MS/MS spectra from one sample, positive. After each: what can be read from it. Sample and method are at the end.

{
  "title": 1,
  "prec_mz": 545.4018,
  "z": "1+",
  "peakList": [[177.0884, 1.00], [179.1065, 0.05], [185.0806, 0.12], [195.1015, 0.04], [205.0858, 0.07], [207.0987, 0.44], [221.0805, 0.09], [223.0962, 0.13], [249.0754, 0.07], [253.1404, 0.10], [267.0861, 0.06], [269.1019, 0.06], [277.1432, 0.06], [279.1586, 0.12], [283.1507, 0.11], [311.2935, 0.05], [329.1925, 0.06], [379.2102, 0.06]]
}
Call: Unassigned. RT = 8.9 min

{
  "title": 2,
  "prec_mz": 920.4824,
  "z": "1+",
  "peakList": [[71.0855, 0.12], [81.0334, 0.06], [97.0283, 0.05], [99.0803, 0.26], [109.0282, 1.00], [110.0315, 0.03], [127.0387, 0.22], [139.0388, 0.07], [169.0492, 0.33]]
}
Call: C44H74NO19+; most likely C44H70O19 as [M+NH4]+. No structure assigned. Likely class: Saccharolipids. (p = 0.93). RT = 8.9 min.
Peaks:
  71.0855 C5H11+
  81.0334 C5H5O+
  97.0283 C5H5O2+
  99.0803 C6H11O+
  109.0282 C6H5O2+
  127.0387 C6H7O3+
  139.0388 C7H7O3+
  169.0492 C8H9O4+

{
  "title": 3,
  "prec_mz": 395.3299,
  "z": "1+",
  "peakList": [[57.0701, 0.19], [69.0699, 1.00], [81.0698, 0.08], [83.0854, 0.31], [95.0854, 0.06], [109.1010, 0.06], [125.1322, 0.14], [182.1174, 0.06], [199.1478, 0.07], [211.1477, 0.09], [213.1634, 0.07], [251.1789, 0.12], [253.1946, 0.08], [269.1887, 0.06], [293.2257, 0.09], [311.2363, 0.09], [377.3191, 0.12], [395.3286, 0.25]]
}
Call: C28H43O+; most likely C28H42O as [M+H]+. No structure assigned. Likely class: Steroids and steroid derivatives. (p = 0.77). RT = 9.0 min.
Peaks:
  57.0701 C4H9+
  69.0699 C5H9+
  81.0698 C6H9+
  83.0854 C6H11+
  95.0854 C7H11+
  109.1010 C8H13+
  125.1322 C9H17+
  199.1478 C15H19+
  211.1477 C16H19+
  213.1634 C16H21+
  251.1789 C19H23+
  253.1946 C19H25+
  269.1887 C19H25O+
  293.2257 C22H29+
  311.2363 C22H31O+ (loss of C6H12)
  377.3191 C28H41+ (loss of H2O)
  395.3286 C28H43O+ (precursor)
Ranked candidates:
  CC(C)C(C)C=CC(C)C1CC=C2C3=C(CCC21C)C1(C)CCC(O)CC1=CC3 as [M+H]+ 0.34
  Cerevisterol, CC(C)C(C)C=CC(C)C1CCC2C3=CC(O)C4(O)CC(O)CCC4(C)C3CCC21C as [M+H-2H2O]+ 0.14
  not listed 0.52

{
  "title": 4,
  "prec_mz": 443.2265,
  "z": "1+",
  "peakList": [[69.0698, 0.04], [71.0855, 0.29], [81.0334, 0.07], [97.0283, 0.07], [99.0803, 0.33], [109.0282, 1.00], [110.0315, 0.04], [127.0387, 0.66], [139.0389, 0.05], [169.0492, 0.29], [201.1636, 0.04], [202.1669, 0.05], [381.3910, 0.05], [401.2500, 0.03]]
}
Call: The ion is C22H35O9+. (p = 0.97). RT = 9.0 min.
Peaks:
  71.0855 C5H11+
  81.0334 C5H5O+
  97.0283 C5H5O2+
  99.0803 C6H11O+
  109.0282 C6H5O2+
  127.0387 C6H7O3+
  139.0389 C7H7O3+
  169.0492 C8H9O4+

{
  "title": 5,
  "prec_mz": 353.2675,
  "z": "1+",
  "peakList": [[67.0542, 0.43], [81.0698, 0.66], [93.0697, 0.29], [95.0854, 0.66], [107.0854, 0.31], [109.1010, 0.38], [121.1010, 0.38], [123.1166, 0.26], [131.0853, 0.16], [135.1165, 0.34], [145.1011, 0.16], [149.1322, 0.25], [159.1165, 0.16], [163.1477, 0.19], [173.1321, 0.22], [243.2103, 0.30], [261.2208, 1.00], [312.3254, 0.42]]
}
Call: The ion is C21H37O4+. Likely class: Fatty Acyls. (p = 1.00). RT = 9.0 min.
Peaks:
  67.0542 C5H7+
  81.0698 C6H9+
  93.0697 C7H9+
  95.0854 C7H11+
  107.0854 C8H11+
  109.1010 C8H13+
  121.1010 C9H13+
  123.1166 C9H15+
  131.0853 C10H11+
  135.1165 C10H15+
  145.1011 C11H13+
  149.1322 C11H17+
  159.1165 C12H15+
  163.1477 C12H19+
  173.1321 C13H17+
  243.2103 C18H27+
  261.2208 C18H29O+ (loss of C3H8O3)

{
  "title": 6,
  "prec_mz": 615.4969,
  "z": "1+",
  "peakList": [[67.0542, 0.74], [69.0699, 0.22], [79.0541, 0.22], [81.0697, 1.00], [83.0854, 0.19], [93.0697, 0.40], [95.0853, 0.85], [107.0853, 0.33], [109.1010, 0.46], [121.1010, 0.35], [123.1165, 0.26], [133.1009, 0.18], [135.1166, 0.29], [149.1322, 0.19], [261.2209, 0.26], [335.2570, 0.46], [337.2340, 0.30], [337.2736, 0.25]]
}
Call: The ion is C39H67O5+. Likely class: Glycerolipids. (p = 0.99). RT = 9.0 min.
Peaks:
  67.0542 C5H7+
  69.0699 C5H9+
  79.0541 C6H7+
  81.0697 C6H9+
  83.0854 C6H11+
  93.0697 C7H9+
  95.0853 C7H11+
  107.0853 C8H11+
  109.1010 C8H13+
  121.1010 C9H13+
  123.1165 C9H15+
  133.1009 C10H13+
  135.1166 C10H15+
  149.1322 C11H17+
  261.2209 C18H29O+
  335.2570 C21H35O3+
  337.2736 C21H37O3+

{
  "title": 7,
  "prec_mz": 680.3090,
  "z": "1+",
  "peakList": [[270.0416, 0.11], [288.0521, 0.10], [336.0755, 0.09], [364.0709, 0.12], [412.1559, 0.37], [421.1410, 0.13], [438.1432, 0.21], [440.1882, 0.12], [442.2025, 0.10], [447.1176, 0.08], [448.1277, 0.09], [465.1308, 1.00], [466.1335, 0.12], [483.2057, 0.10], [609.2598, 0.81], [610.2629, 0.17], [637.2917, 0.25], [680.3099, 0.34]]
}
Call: Unknown. RT = 9.0 min

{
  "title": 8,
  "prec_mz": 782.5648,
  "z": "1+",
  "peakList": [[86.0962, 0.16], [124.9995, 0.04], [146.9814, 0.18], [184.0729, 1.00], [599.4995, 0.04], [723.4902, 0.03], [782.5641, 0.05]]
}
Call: The ion is C42H82NNaO8P+. Likely class: Glycerophospholipids. (p = 0.95). RT = 9.0 min.
Peaks:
  86.0962 C5H12N+
  146.9814 C2H5NaO4P+
  599.4995 C37H68NaO4+
  782.5641 C42H82NNaO8P+ (precursor)

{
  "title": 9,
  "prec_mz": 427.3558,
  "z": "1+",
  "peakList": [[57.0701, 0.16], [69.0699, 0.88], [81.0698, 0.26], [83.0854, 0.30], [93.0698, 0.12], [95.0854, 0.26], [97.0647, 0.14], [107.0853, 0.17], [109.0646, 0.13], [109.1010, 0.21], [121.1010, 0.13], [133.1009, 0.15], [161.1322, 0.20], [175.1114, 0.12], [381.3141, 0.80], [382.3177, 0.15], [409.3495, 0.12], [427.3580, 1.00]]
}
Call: C29H47O2+; most likely C29H46O2 as [M+H]+. No structure assigned. Likely class: Steroids and steroid derivatives. (p = 0.84). RT = 9.0 min.
Peaks:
  57.0701 C4H9+
  69.0699 C5H9+
  81.0698 C6H9+
  83.0854 C6H11+
  93.0698 C7H9+
  95.0854 C7H11+
  97.0647 C6H9O+
  107.0853 C8H11+
  109.0646 C7H9O+
  109.1010 C8H13+
  121.1010 C9H13+
  133.1009 C10H13+
  161.1322 C12H17+
  175.1114 C12H15O+
  381.3141 C27H41O+ (loss of C2H6O)
  427.3580 C29H47O2+ (precursor)
Ranked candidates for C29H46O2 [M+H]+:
  CCOC1CC2C(CCC3(C)C(C(C)C=CCC(C)C)CCC23)C2(C)CCC(=O)C=C12 (in silico) 0.05
  CCOC1CC2(C)C(=CC1=O)C=CC1C2CCC2(C)C(C(C)CCCC(C)C)CCC12 0.04
  6-Hydroxystigmasta-4,22-dien-3-one, CCC(C=CC(C)C1CCC2C3CC(O)C4=CC(=O)CCC4(C)C3CCC12C)C(C)C 0.04
  not listed 0.87

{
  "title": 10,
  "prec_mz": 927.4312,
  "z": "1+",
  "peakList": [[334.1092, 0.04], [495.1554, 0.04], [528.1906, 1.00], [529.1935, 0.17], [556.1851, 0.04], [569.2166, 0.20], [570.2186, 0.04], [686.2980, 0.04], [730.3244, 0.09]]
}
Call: Not annotated. RT = 9.1 min

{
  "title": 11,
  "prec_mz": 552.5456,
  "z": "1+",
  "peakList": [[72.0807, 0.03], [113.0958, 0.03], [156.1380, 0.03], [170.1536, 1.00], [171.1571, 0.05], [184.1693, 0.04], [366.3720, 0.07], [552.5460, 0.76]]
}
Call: C34H70N3O2+; most likely C34H69N3O2 as [M+H]+. No structure assigned. Likely class: Fatty Acyls. (p = 0.80). RT = 9.1 min.
Peaks:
  170.1536 C10H20NO+
  366.3720 C24H48NO+
  552.5460 C34H70N3O2+ (precursor)
Ranked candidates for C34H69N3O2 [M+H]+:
  CCCCCCCCCCCCCCCCCCCC(=O)NCCCCNCCCNC(=O)CCCCCC (in silico) 0.12
  not listed 0.88

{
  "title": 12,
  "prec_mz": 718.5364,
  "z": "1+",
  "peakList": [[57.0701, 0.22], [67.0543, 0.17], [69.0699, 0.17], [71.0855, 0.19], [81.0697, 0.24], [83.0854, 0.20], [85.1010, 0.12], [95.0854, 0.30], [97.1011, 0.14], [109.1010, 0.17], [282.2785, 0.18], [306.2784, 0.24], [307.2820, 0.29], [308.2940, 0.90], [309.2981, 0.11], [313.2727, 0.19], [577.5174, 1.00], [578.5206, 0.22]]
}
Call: PE 34:1, C39H76NO8P, [M+H]+; phosphatidylethanolamine by its class-specific fragments. Sum composition; the individual chains are not resolved. RT = 9.1 min.
Peaks:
  57.0701 C4H9+
  67.0543 C5H7+
  69.0699 C5H9+
  71.0855 C5H11+
  81.0697 C6H9+
  83.0854 C6H11+
  85.1010 C6H13+
  95.0854 C7H11+
  97.1011 C7H13+
  109.1010 C8H13+
  282.2785 C18H36NO+
  306.2784 C20H36NO+
  308.2940 C20H38NO+
  313.2727 C19H37O3+
  577.5174 C37H69O4+

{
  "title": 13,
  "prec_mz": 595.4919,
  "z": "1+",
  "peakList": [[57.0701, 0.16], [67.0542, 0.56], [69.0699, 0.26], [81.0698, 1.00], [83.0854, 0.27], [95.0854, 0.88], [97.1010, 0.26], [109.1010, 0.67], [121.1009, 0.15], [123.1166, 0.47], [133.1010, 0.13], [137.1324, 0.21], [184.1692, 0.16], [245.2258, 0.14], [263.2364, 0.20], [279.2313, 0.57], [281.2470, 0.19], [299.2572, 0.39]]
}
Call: Ion formula probably C36H67O6+. (p = 0.81). RT = 9.2 min.
Peaks:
  57.0701 C4H9+
  67.0542 C5H7+
  69.0699 C5H9+
  81.0698 C6H9+
  83.0854 C6H11+
  95.0854 C7H11+
  97.1010 C7H13+
  109.1010 C8H13+
  121.1009 C9H13+
  123.1166 C9H15+
  133.1010 C10H13+
  137.1324 C10H17+
  245.2258 C18H29+
  263.2364 C18H31O+
  279.2313 C18H31O2+
  281.2470 C18H33O2+
  299.2572 C18H35O3+

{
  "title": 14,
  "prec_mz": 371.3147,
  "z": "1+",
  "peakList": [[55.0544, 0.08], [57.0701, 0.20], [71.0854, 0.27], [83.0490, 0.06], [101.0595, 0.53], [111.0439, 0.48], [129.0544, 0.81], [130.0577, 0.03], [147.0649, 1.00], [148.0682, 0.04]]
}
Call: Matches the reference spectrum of Di(2-ethylhexyl) adipate. Formula C22H42O4, ion [M+H]+, structure CCCCC(CC)COC(=O)CCCCC(=O)OCC(CC)CCCC. Isomers are not excluded. (Lipids and lipid-like molecules / Fatty Acyls). RT = 9.2 min.
Peaks:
  55.0544 C4H7+
  57.0701 C4H9+
  71.0854 C5H11+
  83.0490 C5H7O+
  101.0595 C5H9O2+
  111.0439 C6H7O2+
  129.0544 C6H9O3+
  147.0649 C6H11O4+

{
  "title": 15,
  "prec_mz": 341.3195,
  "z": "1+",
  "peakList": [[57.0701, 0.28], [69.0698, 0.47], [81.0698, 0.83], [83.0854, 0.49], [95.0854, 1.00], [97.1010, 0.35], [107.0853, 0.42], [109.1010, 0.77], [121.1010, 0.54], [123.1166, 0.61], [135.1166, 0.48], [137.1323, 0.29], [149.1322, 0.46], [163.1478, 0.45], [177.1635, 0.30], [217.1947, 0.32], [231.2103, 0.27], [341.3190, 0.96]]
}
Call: The ion is C25H41+. (p = 1.00). RT = 9.2 min.
Peaks:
  57.0701 C4H9+
  69.0698 C5H9+
  81.0698 C6H9+
  83.0854 C6H11+
  95.0854 C7H11+
  97.1010 C7H13+
  107.0853 C8H11+
  109.1010 C8H13+
  121.1010 C9H13+
  123.1166 C9H15+
  135.1166 C10H15+
  137.1323 C10H17+
  149.1322 C11H17+
  163.1478 C12H19+
  177.1635 C13H21+
  217.1947 C16H25+
  231.2103 C17H27+
  341.3190 C25H41+ (precursor)

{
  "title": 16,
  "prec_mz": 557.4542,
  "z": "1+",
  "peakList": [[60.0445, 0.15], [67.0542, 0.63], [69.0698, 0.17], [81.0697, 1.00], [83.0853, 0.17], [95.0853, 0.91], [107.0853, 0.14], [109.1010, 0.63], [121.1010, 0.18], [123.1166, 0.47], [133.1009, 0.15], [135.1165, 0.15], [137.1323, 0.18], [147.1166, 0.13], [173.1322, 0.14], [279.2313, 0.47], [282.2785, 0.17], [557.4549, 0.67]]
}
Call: The ion is C36H61O4+. Likely class: Fatty Acyls. (p = 1.00). RT = 9.3 min.
Peaks:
  67.0542 C5H7+
  69.0698 C5H9+
  81.0697 C6H9+
  83.0853 C6H11+
  95.0853 C7H11+
  107.0853 C8H11+
  109.1010 C8H13+
  121.1010 C9H13+
  123.1166 C9H15+
  133.1009 C10H13+
  135.1165 C10H15+
  137.1323 C10H17+
  147.1166 C11H15+
  173.1322 C13H17+
  279.2313 C18H31O2+
  557.4549 C36H61O4+ (precursor)

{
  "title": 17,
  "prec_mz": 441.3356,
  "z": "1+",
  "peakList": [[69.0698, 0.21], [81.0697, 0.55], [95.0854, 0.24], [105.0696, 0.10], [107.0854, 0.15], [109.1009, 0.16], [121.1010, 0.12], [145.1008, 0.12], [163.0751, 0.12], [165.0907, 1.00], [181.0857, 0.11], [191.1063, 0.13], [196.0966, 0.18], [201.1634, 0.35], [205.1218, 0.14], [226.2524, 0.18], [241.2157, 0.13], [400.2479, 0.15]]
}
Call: The ion is C29H45O3+. Likely class: Prenol lipids. (p = 1.00). RT = 9.4 min.
Peaks:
  69.0698 C5H9+
  81.0697 C6H9+
  95.0854 C7H11+
  105.0696 C8H9+
  107.0854 C8H11+
  109.1009 C8H13+
  121.1010 C9H13+
  145.1008 C11H13+
  163.0751 C10H11O2+
  165.0907 C10H13O2+
  181.0857 C10H13O3+
  191.1063 C12H15O2+
  201.1634 C15H21+
  205.1218 C13H17O2+
  241.2157 C15H29O2+

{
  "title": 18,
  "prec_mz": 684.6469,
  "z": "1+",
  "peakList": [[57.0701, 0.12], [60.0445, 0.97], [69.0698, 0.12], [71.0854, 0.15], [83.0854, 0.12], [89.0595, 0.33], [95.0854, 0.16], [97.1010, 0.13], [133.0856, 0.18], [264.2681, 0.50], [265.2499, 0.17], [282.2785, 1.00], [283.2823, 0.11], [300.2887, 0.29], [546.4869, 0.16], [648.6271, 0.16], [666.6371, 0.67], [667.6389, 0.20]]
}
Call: C42H86NO5+; most likely C42H85NO5 as [M+H]+. No structure assigned. Likely class: Sphingolipids. (p = 0.98). RT = 9.4 min.
Peaks:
  57.0701 C4H9+
  60.0445 C2H6NO+
  69.0698 C5H9+
  71.0854 C5H11+
  83.0854 C6H11+
  95.0854 C7H11+
  97.1010 C7H13+
  264.2681 C18H34N+
  282.2785 C18H36NO+
  300.2887 C18H38NO2+
  648.6271 C42H82NO3+ (loss of 2 H2O)
  666.6371 C42H84NO4+ (loss of H2O)

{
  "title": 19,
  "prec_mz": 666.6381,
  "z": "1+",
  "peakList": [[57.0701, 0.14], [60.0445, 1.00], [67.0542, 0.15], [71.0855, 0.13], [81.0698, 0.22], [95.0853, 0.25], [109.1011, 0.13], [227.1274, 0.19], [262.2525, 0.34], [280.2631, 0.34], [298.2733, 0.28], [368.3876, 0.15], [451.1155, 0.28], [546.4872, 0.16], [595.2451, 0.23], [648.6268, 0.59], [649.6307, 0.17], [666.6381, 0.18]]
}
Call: The ion is C42H84NO4+. (p = 1.00). RT = 9.4 min.
Peaks:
  57.0701 C4H9+
  60.0445 C2H6NO+
  67.0542 C5H7+
  71.0855 C5H11+
  81.0698 C6H9+
  95.0853 C7H11+
  109.1011 C8H13+
  227.1274 C12H19O4+
  262.2525 C18H32N+
  280.2631 C18H34NO+
  298.2733 C18H36NO2+
  368.3876 C24H50NO+
  648.6268 C42H82NO3+ (loss of H2O)
  666.6381 C42H84NO4+ (precursor)

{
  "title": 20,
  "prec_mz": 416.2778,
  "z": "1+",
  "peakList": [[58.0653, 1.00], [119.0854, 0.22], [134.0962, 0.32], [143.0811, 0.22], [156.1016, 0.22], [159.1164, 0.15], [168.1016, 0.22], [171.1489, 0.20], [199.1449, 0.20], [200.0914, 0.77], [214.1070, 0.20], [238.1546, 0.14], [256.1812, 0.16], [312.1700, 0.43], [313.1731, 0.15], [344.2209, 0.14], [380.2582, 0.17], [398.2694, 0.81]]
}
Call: C25H38NO4+; most likely C25H37NO4 as [M+H]+. No structure assigned. (p = 0.98). RT = 9.4 min.
Peaks:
  58.0653 C3H8N+
  119.0854 C9H11+
  134.0962 C9H12N+
  156.1016 C8H14NO2+
  159.1164 C12H15+
  168.1016 C9H14NO2+
  200.0914 C9H14NO4+
  214.1070 C10H16NO4+
  256.1812 C18H24O+•
  344.2209 C21H30NO3+ (loss of C4H8O)
  380.2582 C25H34NO2+ (loss of 2 H2O)
  398.2694 C25H36NO3+ (loss of H2O)
Ranked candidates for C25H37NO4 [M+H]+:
  CC1CC(C)C2C(C=CC(C3(C)OC3C)C2C(=O)C2=C(O)C(C(C)C)N(C)C2=O)C1 0.27
  not listed 0.73

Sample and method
Organism: Alternaria
Mass spectrometer: Q Exactive
Study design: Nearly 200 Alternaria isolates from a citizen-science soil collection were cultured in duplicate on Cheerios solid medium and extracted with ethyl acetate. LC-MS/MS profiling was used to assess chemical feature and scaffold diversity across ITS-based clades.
Sample: time: 3 weeks; material: fungal culture extract; method: C18 reverse phase, positive ESI, Q Exactive; extract: ethyl acetate
Data set: Chemical and Genetic Fungal Diversity
